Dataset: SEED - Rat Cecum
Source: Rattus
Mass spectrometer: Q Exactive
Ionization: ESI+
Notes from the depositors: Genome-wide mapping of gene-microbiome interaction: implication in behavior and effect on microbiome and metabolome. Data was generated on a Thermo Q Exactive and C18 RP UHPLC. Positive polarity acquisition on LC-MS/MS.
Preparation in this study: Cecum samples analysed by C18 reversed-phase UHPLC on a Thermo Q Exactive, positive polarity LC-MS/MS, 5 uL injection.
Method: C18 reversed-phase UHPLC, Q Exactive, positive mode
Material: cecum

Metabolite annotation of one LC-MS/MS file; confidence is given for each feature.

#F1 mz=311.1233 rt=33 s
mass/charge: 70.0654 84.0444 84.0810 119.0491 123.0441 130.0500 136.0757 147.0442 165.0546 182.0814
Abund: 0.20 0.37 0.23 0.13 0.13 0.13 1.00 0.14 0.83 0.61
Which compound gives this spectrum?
C14H18N2O6, [M+H]+: Glutamyltyrosine or an isomer (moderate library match). NC(CCC(O)=NC(Cc1ccc(O)cc1)C(=O)O)C(=O)O.
Peak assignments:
  182.0814 C9H12NO3+
  165.0546 C9H9O3+
  147.0442 C9H7O2+
  136.0757 C8H10NO+
  130.0500 C5H8NO3+
  123.0441 C7H7O2+
  119.0491 C8H7O+
  84.0444 C4H6NO+

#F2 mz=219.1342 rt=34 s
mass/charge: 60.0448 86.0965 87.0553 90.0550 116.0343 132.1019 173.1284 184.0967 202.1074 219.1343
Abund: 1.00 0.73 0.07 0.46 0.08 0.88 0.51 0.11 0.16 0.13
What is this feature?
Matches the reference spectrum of Serylleucine. Formula C9H18N2O4, ion [M+H]+, structure CC(C)CC(NC(=O)C(N)CO)C(=O)O. No standard was run, so an isomer is possible.
Peak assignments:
  219.1343 C9H19N2O4+ (precursor)
  202.1074 C9H16NO4+ (loss of NH3)
  184.0967 C9H14NO3+ (loss of H2O + NH3)
  173.1284 C8H17N2O2+ (loss of CH2O2)
  132.1019 C6H14NO2+ (loss of C3H5NO2)
  90.0550 C3H8NO2+
  87.0553 C3H7N2O+
  86.0965 C5H12N+
  60.0448 C2H6NO+

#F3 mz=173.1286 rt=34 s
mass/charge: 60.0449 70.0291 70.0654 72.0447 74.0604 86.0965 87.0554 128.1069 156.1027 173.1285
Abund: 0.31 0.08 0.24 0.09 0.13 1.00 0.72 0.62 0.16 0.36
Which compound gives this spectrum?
Composition C8H17N2O2+; not identified further. May be an in-source fragment. May be an in-source fragment of F2.
Peak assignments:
  173.1285 C8H17N2O2+ (precursor)
  156.1027 C8H14NO2+ (loss of NH3)
  128.1069 C7H14NO+ (loss of CH3NO)
  87.0554 C3H7N2O+ (loss of C5H10O)
  86.0965 C5H12N+ (loss of C3H5NO2)
  74.0604 C3H8NO+ (loss of C5H9NO)
  72.0447 C3H6NO+
  70.0654 C4H8N+
  70.0291 C3H4NO+
  60.0449 C2H6NO+

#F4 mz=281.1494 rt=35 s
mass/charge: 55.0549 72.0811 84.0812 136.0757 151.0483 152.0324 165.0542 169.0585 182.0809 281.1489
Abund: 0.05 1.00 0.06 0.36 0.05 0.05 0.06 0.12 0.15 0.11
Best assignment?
Level 3: C14H20N2O4 | [M+H]+ | Val-Tyr or isomer | CC(C)C(N)C(=O)NC(Cc1ccc(O)cc1)C(=O)O.
Peak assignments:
  281.1489 C14H21N2O4+ (precursor)
  182.0809 C9H12NO3+ (loss of C5H9NO)
  165.0542 C9H9O3+
  136.0757 C8H10NO+
  72.0811 C4H10N+
  55.0549 C4H7+

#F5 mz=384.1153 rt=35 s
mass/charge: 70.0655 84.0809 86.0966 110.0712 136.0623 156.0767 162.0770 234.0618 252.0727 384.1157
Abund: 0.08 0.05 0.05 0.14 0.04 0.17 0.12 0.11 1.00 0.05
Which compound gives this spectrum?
C14H17N5O8, [M+H]+: S-N6-succinyladenosine or an isomer (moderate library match). O=C(O)CC(Nc1ncnc2c1ncn2C1OC(CO)C(O)C1O)C(=O)O.
Peak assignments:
  384.1157 C14H18N5O8+ (precursor)
  252.0727 C9H10N5O4+
  234.0618 C9H8N5O3+
  136.0623 C5H6N5+

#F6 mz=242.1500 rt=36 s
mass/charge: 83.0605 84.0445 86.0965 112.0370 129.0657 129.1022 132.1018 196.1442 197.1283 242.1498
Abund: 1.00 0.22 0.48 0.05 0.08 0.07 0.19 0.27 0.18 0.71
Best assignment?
Composition C11H20N3O3+; not identified further.
Peak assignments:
  242.1498 C11H20N3O3+ (precursor)
  197.1283 C10H17N2O2+ (loss of CH3NO)
  196.1442 C10H18N3O+ (loss of CH2O2)
  132.1018 C6H14NO2+
  129.1022 C6H13N2O+
  129.0657 C5H9N2O2+
  86.0965 C5H12N+
  84.0445 C4H6NO+
  83.0605 C4H7N2+

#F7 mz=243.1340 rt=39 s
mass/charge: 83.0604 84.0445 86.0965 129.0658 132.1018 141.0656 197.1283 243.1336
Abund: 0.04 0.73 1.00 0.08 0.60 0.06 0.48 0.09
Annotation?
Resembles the [M+H]+ spectrum of Pyroglutamylvaline (CC(C)C(NC(=O)C1CCC(=O)N1)C(=O)O, m/z 229.1183); the precursor differs by +CH2. 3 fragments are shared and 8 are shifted. Formula C11H18N2O4, [M+H]+. Most simply one more CH2 (methylated form or homolog), position undetermined. Treat the relationship as a lead only.
Peak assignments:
  243.1336 C11H19N2O4+ (precursor)
  197.1283 C10H17N2O2+ (loss of CH2O2)
  132.1018 C6H14NO2+
  129.0658 C5H9N2O2+
  86.0965 C5H12N+
  84.0445 C4H6NO+

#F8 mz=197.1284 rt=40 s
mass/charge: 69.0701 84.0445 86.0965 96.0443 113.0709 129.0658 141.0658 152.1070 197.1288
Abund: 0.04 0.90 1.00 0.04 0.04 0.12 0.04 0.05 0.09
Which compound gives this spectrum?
Composition C10H17N2O2+; not identified further.
Peak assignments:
  197.1288 C10H17N2O2+ (precursor)
  152.1070 C9H14NO+ (loss of CH3NO)
  141.0658 C6H9N2O2+ (loss of C4H8)
  129.0658 C5H9N2O2+ (loss of C5H8)
  113.0709 C5H9N2O+ (loss of C5H8O)
  86.0965 C5H12N+
  84.0445 C4H6NO+
  69.0701 C5H9+

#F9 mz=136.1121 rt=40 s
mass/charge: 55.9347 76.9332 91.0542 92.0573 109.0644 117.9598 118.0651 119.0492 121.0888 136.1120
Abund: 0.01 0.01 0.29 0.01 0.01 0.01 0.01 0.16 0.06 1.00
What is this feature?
Composition C9H14N+; not identified further.
Peak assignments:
  136.1120 C9H14N+ (precursor)
  121.0888 C8H11N+•
  91.0542 C7H7+ (loss of C2H7N)

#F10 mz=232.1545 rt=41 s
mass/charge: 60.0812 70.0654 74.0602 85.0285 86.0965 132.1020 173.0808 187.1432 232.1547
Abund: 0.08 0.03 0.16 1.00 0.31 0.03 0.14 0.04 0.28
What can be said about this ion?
Level 3: CAR 4:0 | C11H21NO4 | [M+H]+.
Peak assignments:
  232.1547 C11H22NO4+ (precursor)
  173.0808 C8H13O4+ (loss of C3H9N)
  86.0965 C5H12N+
  85.0285 C4H5O2+
  74.0602 C3H8NO+
  60.0812 C3H10N+

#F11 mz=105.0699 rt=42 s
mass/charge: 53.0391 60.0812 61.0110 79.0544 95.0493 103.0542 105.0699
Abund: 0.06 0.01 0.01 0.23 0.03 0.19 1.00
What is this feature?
Composition C8H9+; not identified further.
Peak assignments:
  105.0699 C8H9+ (precursor)
  79.0544 C6H7+ (loss of C2H2)
  53.0391 C4H5+ (loss of C4H4)

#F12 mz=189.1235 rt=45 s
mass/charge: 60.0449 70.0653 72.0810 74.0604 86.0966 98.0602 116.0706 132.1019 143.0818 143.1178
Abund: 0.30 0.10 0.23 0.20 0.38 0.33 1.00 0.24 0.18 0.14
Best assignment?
Likely formula C8H16N2O3 ([M+H]+, ion C8H17N2O3+).
Peak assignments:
  143.1178 C7H15N2O+ (loss of CH2O2)
  143.0818 C6H11N2O2+ (loss of C2H6O)
  132.1019 C6H14NO2+ (loss of C2H3NO)
  116.0706 C5H10NO2+ (loss of C3H7NO)
  98.0602 C5H8NO+ (loss of C3H9NO2)
  86.0966 C5H12N+
  74.0604 C3H8NO+
  72.0810 C4H10N+
  70.0653 C4H8N+
  60.0449 C2H6NO+

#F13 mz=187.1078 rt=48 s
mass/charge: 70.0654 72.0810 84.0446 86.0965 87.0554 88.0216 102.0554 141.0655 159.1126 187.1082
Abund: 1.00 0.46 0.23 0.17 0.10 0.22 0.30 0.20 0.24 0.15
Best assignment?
Composition C8H15N2O3+; not identified further.
Peak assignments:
  187.1082 C8H15N2O3+ (precursor)
  159.1126 C7H15N2O2+ (loss of CO)
  141.0655 C6H9N2O2+ (loss of C2H6O)
  102.0554 C4H8NO2+ (loss of C4H7NO)
  87.0554 C3H7N2O+
  86.0965 C5H12N+
  84.0446 C4H6NO+
  72.0810 C4H10N+
  70.0654 C4H8N+

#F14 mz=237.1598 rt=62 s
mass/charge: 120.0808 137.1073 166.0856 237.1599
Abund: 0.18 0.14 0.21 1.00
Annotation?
Composition C13H21N2O2+; not identified further.
Peak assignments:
  237.1599 C13H21N2O2+ (precursor)
  166.0856 C9H12NO2+ (loss of C4H9N)
  137.1073 C8H13N2+
  120.0808 C8H10N+

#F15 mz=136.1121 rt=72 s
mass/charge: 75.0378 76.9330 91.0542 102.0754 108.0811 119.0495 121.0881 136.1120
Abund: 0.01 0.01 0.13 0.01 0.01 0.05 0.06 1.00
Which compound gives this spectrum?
Composition C9H14N+; not identified further.
Peak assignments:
  136.1120 C9H14N+ (precursor)
  121.0881 C8H11N+•
  108.0811 C7H10N+ (loss of C2H4)
  91.0542 C7H7+ (loss of C2H7N)

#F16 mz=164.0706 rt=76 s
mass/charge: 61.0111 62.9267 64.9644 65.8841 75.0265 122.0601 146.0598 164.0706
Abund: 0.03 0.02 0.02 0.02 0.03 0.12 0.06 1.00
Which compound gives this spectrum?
Composition C9H10NO2+; not identified further.
Peak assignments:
  164.0706 C9H10NO2+ (precursor)
  146.0598 C9H8NO+ (loss of H2O)
  122.0601 C7H8NO+ (loss of C2H2O)
Structure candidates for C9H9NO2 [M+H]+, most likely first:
  7-Hydroxy-3,4-dihydrocarbostyril, O=C1CCc2ccc(O)cc2N1 (0.11)
  5-hydroxy-3,4-dihydro-2(1h)-quinolinone, O=C1CCc2c(O)cccc2N1 (0.05)
  O=C1CCc2cc(O)ccc2N1 (0.04)
  not listed (0.80)

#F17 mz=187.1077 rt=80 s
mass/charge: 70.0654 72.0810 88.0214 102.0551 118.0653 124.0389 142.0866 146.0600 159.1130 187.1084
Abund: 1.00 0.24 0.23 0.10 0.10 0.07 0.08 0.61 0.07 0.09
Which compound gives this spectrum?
Composition C8H15N2O3+; not identified further. May be an in-source fragment.
Peak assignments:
  187.1084 C8H15N2O3+ (precursor)
  159.1130 C7H15N2O2+ (loss of CO)
  142.0866 C7H12NO2+ (loss of CH3NO)
  124.0389 C6H6NO2+ (loss of C2H9NO)
  102.0551 C4H8NO2+ (loss of C4H7NO)
  72.0810 C4H10N+
  70.0654 C4H8N+

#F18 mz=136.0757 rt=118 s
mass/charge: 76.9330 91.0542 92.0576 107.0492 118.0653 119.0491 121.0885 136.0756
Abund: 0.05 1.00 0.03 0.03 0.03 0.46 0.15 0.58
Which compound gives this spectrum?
Composition C8H10NO+; not identified further.
Peak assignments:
  136.0756 C8H10NO+ (precursor)
  119.0491 C8H7O+ (loss of NH3)
  91.0542 C7H7+ (loss of CH3NO)

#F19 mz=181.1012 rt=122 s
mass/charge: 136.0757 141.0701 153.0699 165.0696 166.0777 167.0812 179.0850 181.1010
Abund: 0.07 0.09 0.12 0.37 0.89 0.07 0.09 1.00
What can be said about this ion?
Composition C14H13+; not identified further.
Peak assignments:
  181.1010 C14H13+ (precursor)
  166.0777 C13H10+•
  165.0696 C13H9+ (loss of CH4)
  153.0699 C12H9+ (loss of C2H4)
  141.0701 C11H9+ (loss of C3H4)

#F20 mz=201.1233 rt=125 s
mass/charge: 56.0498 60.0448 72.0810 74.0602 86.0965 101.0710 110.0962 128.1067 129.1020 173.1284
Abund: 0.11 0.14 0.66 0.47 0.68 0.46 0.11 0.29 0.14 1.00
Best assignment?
Composition C9H17N2O3+; not identified further. Class: Carboxylic acids and derivatives.
Peak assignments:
  173.1284 C8H17N2O2+ (loss of CO)
  129.1020 C6H13N2O+ (loss of C3H4O2)
  128.1067 C7H14NO+ (loss of C2H3NO2)
  110.0962 C7H12N+ (loss of C2H5NO3)
  101.0710 C4H9N2O+
  86.0965 C5H12N+
  74.0602 C3H8NO+
  72.0810 C4H10N+
  60.0448 C2H6NO+
  56.0498 C3H6N+
